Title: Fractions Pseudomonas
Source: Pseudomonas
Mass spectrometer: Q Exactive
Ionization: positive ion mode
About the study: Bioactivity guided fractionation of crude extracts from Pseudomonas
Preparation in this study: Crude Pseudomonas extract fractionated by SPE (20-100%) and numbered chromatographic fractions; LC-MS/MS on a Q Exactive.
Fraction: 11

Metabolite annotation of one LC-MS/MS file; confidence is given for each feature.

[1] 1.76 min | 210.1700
193.1433, 42 C9H21O4+ loss of NH3
168.0764, 6
117.0909, 100 C6H13O2+ loss of C3H11NO2
99.0803, 5 C6H11O+
-> Ion C9H24NO4+, likely [M+NH4]+ of C9H20O4; structure open. Class: Organooxygen compounds. (p = 0.98).
Ranked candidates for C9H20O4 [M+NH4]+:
1-[2-(2-hydroxypropoxy)propoxy]propan-2-ol, CC(O)COCC(C)OCC(C)O (12%)
3-[3-(3-hydroxypropoxy)propoxy]propan-1-ol, OCCCOCCCOCCCO (8%)
other (80%)

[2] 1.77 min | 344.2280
327.2006, 37 C14H31O8+ loss of NH3
283.1761, 2
177.1121, 17 C8H17O4+ from *CCOCCOCCOCCO
133.0858, 67 C6H13O3+ from *CCOCCOCCO
89.0597, 100 C4H9O2+ from *CCOCCO
87.0439, 3
-> Best structure, with high confidence: heptaethylene glycol, OCCOCCOCCOCCOCCOCCOCCO (C14H30O8, [M+NH4]+). Class: Organooxygen compounds. (p = 0.96).
Ranked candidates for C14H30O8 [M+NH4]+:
heptaethylene glycol, OCCOCCOCCOCCOCCOCCOCCO (96%)
other (4%)

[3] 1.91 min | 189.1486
171.1378, 100 C10H19O2+ loss of H2O
153.1273, 21 C10H17O+ loss of 2 H2O
141.1272, 4
135.1167, 39 C10H15+ loss of 3 H2O
123.1171, 3
111.0804, 3 C7H11O+ loss of C3H10O2
109.1012, 16 C8H13+ loss of C2H8O3
107.0854, 25 C8H11+ loss of C2H10O3
97.0648, 11 C6H9O+ loss of C4H12O2
95.0854, 5 C7H11+ loss of C3H10O3
93.0699, 26 C7H9+ loss of C3H12O3
85.0648, 42 C5H9O+
83.0855, 4 C6H11+
81.0699, 13 C6H9+
79.0543, 16 C6H7+
-> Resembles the [M+H]+ spectrum of gamma-Decalactone (CCCCCCC1CCC(=O)O1, m/z 171.1380); the precursor differs by +H2O. That gives C10H21O3+. Treat the relationship as a lead only.

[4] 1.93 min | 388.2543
371.2276, 24 C16H35O9+ loss of NH3
283.1757, 3
221.1372, 2
177.1121, 18 C8H17O4+ from *CCOCCOCCOCCO
133.0857, 62 C6H13O3+ from *CCOCCOCCO
89.0597, 100 C4H9O2+ from *CCOCCO
87.0442, 3
-> Best structure, with high confidence: Octaethylene glycol, OCCOCCOCCOCCOCCOCCOCCOCCO (C16H34O9, [M+NH4]+). Class: Organooxygen compounds. (p = 0.91).
Ranked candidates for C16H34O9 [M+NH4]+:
Octaethylene glycol, OCCOCCOCCOCCOCCOCCOCCOCCO (91%)
other (9%)

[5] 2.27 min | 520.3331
503.3080, 9 C22H47O12+ loss of NH3
177.1121, 19 C8H17O4+ from *CCOCCOCCOCCO
133.0857, 62 C6H13O3+ from *CCOCCOCCO
131.0701, 2 C6H11O3+
89.0596, 100 C4H9O2+ from *CCOCCO
87.0440, 6 C4H7O2+
-> [M+NH4]+, C22H46O12, C(COCCOCCOCCOCCOCCO)OCCOCCOCCOCCOCCO, undecaethylene glycol [level 2]. (Organic oxygen compounds > Organooxygen compounds)

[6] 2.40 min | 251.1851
251.1851, 15 C12H27O5+ (precursor)
193.1436, 3
175.1326, 13 C9H19O3+ loss of C3H8O2
135.1013, 4
117.0909, 100 C6H13O2+
115.0754, 3
101.0957, 2
99.0803, 6 C6H11O+
-> The ion is C12H27O5+. Class: Organooxygen compounds. (p = 1.00)

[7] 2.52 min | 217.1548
217.1545, 100 C10H21N2O3+ (precursor)
185.1268, 6
168.1019, 8 C9H14NO2+ loss of CH7NO
157.1222, 20 C9H17O2+ loss of CH4N2O
142.1225, 63 C8H16NO+ loss of C2H5NO2
139.1119, 2 C9H15O+ loss of CH6N2O2
129.1272, 2
125.0959, 14 C8H13O+ loss of C2H8N2O2
124.1120, 7 C8H14N+ loss of C2H7NO3
121.1010, 2 C9H13+ loss of CH8N2O3
117.0655, 4
114.1276, 32 C7H16N+
107.0855, 13 C8H11+
103.0499, 3 C3H7N2O2+
101.1167, 2
99.0800, 15 C6H11O+
97.1012, 3 C7H13+
97.0648, 2 C6H9O+
95.0853, 4 C7H11+
87.0553, 20 C3H7N2O+
86.8977, 2
85.0396, 59 C3H5N2O+
83.0856, 2 C6H11+
83.0490, 4 C5H7O+
81.0700, 7 C6H9+
80.9479, 4
79.0543, 7 C6H7+
-> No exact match. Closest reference: prima-1, O=C1C2CCN(CC2)C1(CO)CO ([M+NH4]+ 203.1390), shifted by +14.0157 (+CH2). Formula C10H17NO3, [M+NH4]+. The scaffold is a hypothesis.

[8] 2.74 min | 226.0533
226.0531, 50 C10H12NO3S+ (precursor)
208.0424, 100 C10H10NO2S+ loss of H2O
190.0320, 6 C10H8NOS+ loss of 2 H2O
178.0319, 48 C9H8NOS+ loss of CH4O2
162.0073, 15
143.9967, 8
120.0443, 57 C7H6NO+
84.9598, 13
-> Ion C10H12NO3S+, likely [M+H]+ of C10H11NO3S; structure open. (p = 0.95).
Ranked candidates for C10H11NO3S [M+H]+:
OCC1N=C(c2ccccc2O)SC1O (in silico) (5%)
Oc1ccccc1C1=NC(C(O)O)CS1 (in silico) (4%)
OCC1(O)CSC(c2ccccc2O)=N1 (in silico) (3%)
other (88%)

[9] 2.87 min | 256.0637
256.0634, 28 C11H14NO4S+ (precursor)
238.0528, 38 C11H12NO3S+ loss of H2O
232.9290, 2
224.0371, 18 C10H10NO3S+ loss of CH4O
220.0430, 4
206.0268, 97 C10H8NO2S+ loss of CH6O2
178.0319, 100 C9H8NOS+ loss of C2H6O3
150.0368, 4
120.0443, 36 C7H6NO+
119.0160, 18 C4H7O2S+
86.9899, 13 C3H3OS+
-> Ion C11H14NO4S+, likely [M+H]+ of C11H13NO4S; structure open. (p = 0.98)

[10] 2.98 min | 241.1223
241.1215, 27 C16H17O2+ (precursor)
223.1319, 3
223.1121, 21 C16H15O+ loss of H2O
213.1273, 98 C15H17O+ loss of CO
205.1017, 9 C16H13+ loss of 2 H2O
199.1107, 9 C14H15O+ loss of C2H2O
197.0960, 34 C14H13O+ loss of C2H4O
195.1165, 47 C15H15+ loss of CH2O2
190.0764, 2
185.1325, 5 C14H17+ loss of C2O2
185.0960, 4
183.1165, 2
181.1008, 39 C14H13+ loss of C2H4O2
180.0930, 8
171.1171, 2
171.0800, 4 C12H11O+ loss of C4H6O
169.1010, 46 C13H13+ loss of C3H4O2
167.0852, 14 C13H11+ loss of C3H6O2
166.0775, 3
165.0706, 3
157.1008, 2
157.0650, 18 C11H9O+ loss of C5H8O
153.0697, 5 C12H9+ loss of C4H8O2
143.0854, 100 C11H11+ loss of C5H6O2
141.0697, 8 C11H9+
129.0698, 11 C10H9+
128.0618, 3
99.0442, 2
-> The ion is C16H17O2+. (p = 1.00)

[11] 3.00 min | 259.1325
241.1220, 30 C16H17O2+ loss of H2O
240.9928, 28
223.1116, 18 C16H15O+ loss of 2 H2O
213.1272, 100 C15H17O+ loss of CH2O2
205.1012, 8 C16H13+ loss of 3 H2O
205.0161, 8
199.1112, 9 C14H15O+ loss of C2H4O2
197.0960, 20 C14H13O+ loss of C2H6O2
195.1167, 38 C15H15+ loss of CH2O2 + H2O
185.1322, 8 C14H17+ loss of C2H2O3
185.0958, 4 C13H13O+ loss of C3H6O2
181.1010, 16 C14H13+ loss of C2H6O3
180.0931, 5
171.0805, 4 C12H11O+ loss of C4H8O2
169.1011, 35 C13H13+ loss of C3H6O3
167.0854, 10 C13H11+ loss of C3H8O3
165.0695, 4 C13H9+ loss of C3H10O3
157.0647, 17 C11H9O+
153.0698, 4 C12H9+
145.1011, 10 C11H13+
143.0854, 76 C11H11+
141.0698, 3
129.0696, 8 C10H9+
128.0618, 5
115.0389, 7 C5H7O3+
99.0440, 24 C5H7O2+
87.0440, 18 C4H7O2+
83.0493, 4
-> The ion is C16H19O3+. (p = 1.00)

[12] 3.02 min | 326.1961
241.1443, 5 C13H21O4+ loss of C4H7NO
241.1218, 93 C16H17O2+ loss of CH11NO3
223.1110, 30 C16H15O+
213.1270, 100 C15H17O+
205.1016, 8
199.1119, 6 C14H15O+
197.0960, 23 C14H13O+
195.1165, 45 C15H15+
185.1313, 5
181.1013, 6 C14H13+
173.0464, 4
169.1009, 23 C13H13+
167.0854, 3
157.0647, 6 C11H9O+
143.0852, 38 C11H11+
99.0440, 25 C5H7O2+
87.0439, 3
-> Tentative composition C17H28NO5+. (p = 0.81)

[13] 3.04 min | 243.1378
243.1378, 42 C16H19O2+ (precursor)
225.1273, 100 C16H17O+ loss of H2O
207.1166, 72 C16H15+ loss of 2 H2O
201.0912, 3
197.1323, 28 C15H17+ loss of CH2O2
197.0959, 12 C14H13O+ loss of C2H6O
192.0931, 7
185.0958, 6 C13H13O+ loss of C3H6O
183.1167, 97 C14H15+ loss of C2H4O2
183.0815, 13
181.1013, 25 C14H13+ loss of C2H6O2
179.0854, 22 C14H11+ loss of C2H8O2
178.0779, 6
169.1012, 43 C13H13+ loss of C3H6O2
168.0937, 6
165.0696, 18 C13H9+ loss of C3H10O2
157.1016, 7 C12H13+ loss of C4H6O2
157.0645, 10 C11H9O+ loss of C5H10O
155.0852, 47 C12H11+ loss of C4H8O2
153.0695, 2
143.0855, 51 C11H11+
141.0696, 57 C11H9+
129.0697, 32 C10H9+
128.0618, 8
117.0700, 2
91.0543, 6 C7H7+
87.0441, 8 C4H7O2+
81.0701, 3
-> The ion is C16H19O2+. (p = 1.00)

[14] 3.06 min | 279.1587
261.1478, 7 C16H21O3+ loss of H2O
243.1377, 13 C16H19O2+ loss of 2 H2O
233.1534, 8 C15H21O2+ loss of CH2O2
215.1432, 25 C15H19O+ loss of CH2O2 + H2O
201.1272, 5 C14H17O+ loss of C2H6O3
199.1481, 5 C15H19+ loss of CH4O4
175.0752, 11 C11H11O2+
173.0959, 9 C12H13O+
167.1066, 16 C10H15O2+
155.1065, 6 C9H15O2+
147.0802, 26 C10H11O+
145.1009, 7 C11H13+
137.0596, 10 C8H9O2+
135.0803, 6 C9H11O+
133.0646, 27 C9H9O+
131.0855, 20 C10H11+
129.0696, 85 C10H9+
127.0752, 100 C7H11O2+
123.0802, 12 C8H11O+
119.0491, 8 C8H7O+
109.0648, 17 C7H9O+
105.0697, 10 C8H9+
99.0804, 9 C6H11O+
91.0542, 26 C7H7+
85.0285, 22 C4H5O2+
81.0699, 21 C6H9+
80.9480, 6
79.0543, 6 C6H7+
-> The ion is C16H23O4+. (p = 1.00)

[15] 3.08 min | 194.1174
194.1173, 100 C11H16NO2+ (precursor)
135.0439, 59 C8H7O2+ loss of C3H9N
131.0855, 18 C10H11+ loss of CH5NO2
107.0493, 5 C7H7O+ loss of C4H9NO
-> The ion is C11H16NO2+. (p = 1.00)

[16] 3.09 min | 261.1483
261.1487, 14 C16H21O3+ (precursor)
243.1377, 18 C16H19O2+ loss of H2O
215.1434, 22 C15H19O+ loss of CH2O2
201.1275, 18 C14H17O+ loss of C2H4O2
199.1479, 10 C15H19+ loss of CH2O3
197.1322, 8 C15H17+ loss of CH2O2 + H2O
175.0755, 23 C11H11O2+ loss of C5H10O
173.0956, 14 C12H13O+ loss of C4H8O2
157.1006, 3
157.0648, 6 C11H9O+
155.0854, 11 C12H11+
147.0799, 14 C10H11O+
145.1010, 16 C11H13+
135.0801, 11 C9H11O+
133.0645, 17 C9H9O+
131.0853, 29 C10H11+
129.0697, 100 C10H9+
127.0751, 37 C7H11O2+
125.0596, 6 C7H9O2+
123.0803, 21 C8H11O+
119.0488, 5 C8H7O+
117.0695, 10 C9H9+
109.0647, 9 C7H9O+
105.0697, 7 C8H9+
91.0542, 16 C7H7+
85.0284, 15 C4H5O2+
81.0700, 10 C6H9+
79.0543, 8 C6H7+
-> The ion is C16H21O3+. (p = 0.99)

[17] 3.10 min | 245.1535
245.1532, 18 C16H21O2+ (precursor)
227.1428, 14 C16H19O+ loss of H2O
209.1323, 17 C16H17+ loss of 2 H2O
199.1481, 2
181.1011, 2
167.0855, 3
145.1010, 9 C11H13+
143.0854, 100 C11H11+
131.0854, 6 C10H11+
97.0647, 4 C6H9O+
-> The ion is C16H21O2+. (p = 1.00)

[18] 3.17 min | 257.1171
257.1169, 28 C16H17O3+ (precursor)
239.1066, 100 C16H15O2+ loss of H2O
221.0957, 28 C16H13O+ loss of 2 H2O
213.0906, 27 C14H13O2+ loss of C2H4O
211.1113, 38 C15H15O+ loss of CH2O2
211.0765, 3
197.0958, 75 C14H13O+ loss of C2H4O2
195.0805, 11 C14H11O+ loss of C2H6O2
193.1010, 40 C15H13+ loss of CH2O2 + H2O
183.1163, 3
183.0803, 17 C13H11O+ loss of C3H6O2
182.0718, 5
179.0857, 22 C14H11+ loss of C2H6O3
178.0773, 11 C14H10+•
169.1010, 5 C13H13+ loss of C3H4O3
169.0647, 8 C12H9O+ loss of C4H8O2
167.0854, 3
165.0700, 4 C13H9+ loss of C3H8O3
157.0646, 49 C11H9O+
155.0849, 4 C12H11+
141.0697, 10 C11H9+
129.0696, 17 C10H9+
127.0390, 25 C6H7O3+
109.0283, 12 C6H5O2+
91.0540, 3
87.0438, 2
85.0285, 10 C4H5O2+
81.0335, 9 C5H5O+
-> The ion is C16H17O3+. (p = 1.00)

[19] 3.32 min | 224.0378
224.0376, 100 C10H10NO3S+ (precursor)
206.0269, 11
178.0320, 50 C9H8NOS+ loss of CH2O2
159.9688, 5
141.9584, 7
120.0443, 76 C7H6NO+
113.9636, 5
105.0003, 3 C3H5O2S+
86.9899, 5 C3H3OS+
-> Neutral formula C10H9NO3S ([M+H]+); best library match Dihydroaeruginoic acid, SMILES O=C(O)C1CSC(c2ccccc2O)=N1. Belongs to Organic acids and derivatives > Carboxylic acids and derivatives.

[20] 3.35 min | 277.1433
277.1412, 4 C16H21O4+ (precursor)
231.1371, 17 C15H19O2+ loss of CH2O2
222.0224, 4
191.0700, 100 C11H11O3+ loss of C5H10O
189.0918, 5 C12H13O2+ loss of C4H8O2
161.0961, 12 C11H13O+
149.0599, 3
147.0795, 3
145.0646, 42 C10H9O+
131.0486, 5 C9H7O+
127.0751, 26 C7H11O2+
123.0801, 3
117.0695, 10 C9H9+
109.0640, 2
103.0545, 2
100.0214, 4
91.0542, 3
85.0285, 5 C4H5O2+
81.0699, 3
81.0334, 4
-> The ion is C16H21O4+. (p = 0.97)

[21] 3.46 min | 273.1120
255.1010, 4
227.1062, 5 C15H15O2+ loss of CH2O2
213.0904, 4
209.0956, 4 C15H13O+ loss of CH2O2 + H2O
195.0801, 8 C14H11O+ loss of C2H6O3
185.0959, 3
181.1013, 6 C14H13+ loss of C2H4O4
171.0803, 3
167.0858, 5 C13H11+
157.0647, 100 C11H9O+
147.0805, 7 C10H11O+
143.0852, 3
131.0854, 9 C10H11+
129.0697, 36 C10H9+
128.0619, 6
87.0440, 3
85.0284, 15 C4H5O2+
-> The ion is C16H17O4+. (p = 1.00)

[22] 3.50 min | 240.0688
240.0686, 18 C11H14NO3S+ (precursor)
222.0582, 15 C11H12NO2S+ loss of H2O
208.0425, 27 C10H10NO2S+ loss of CH4O
190.0319, 100 C10H8NOS+ loss of CH6O2
178.0320, 9 C9H8NOS+ loss of C2H6O2
120.0443, 12 C7H6NO+
103.0211, 10 C4H7OS+
-> Ion C11H14NO3S+, likely [M+H]+ of C11H13NO3S; structure open. (p = 0.97).
Ranked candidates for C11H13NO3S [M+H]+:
COC(O)C1CSC(c2ccccc2O)=N1 (in silico) (9%)
COCC1(O)CSC(c2ccccc2O)=N1 (in silico) (4%)
COC1(CO)CSC(c2ccccc2O)=N1 (in silico) (3%)
COC1SC(c2ccccc2O)=NC1CO (in silico) (3%)
other (81%)
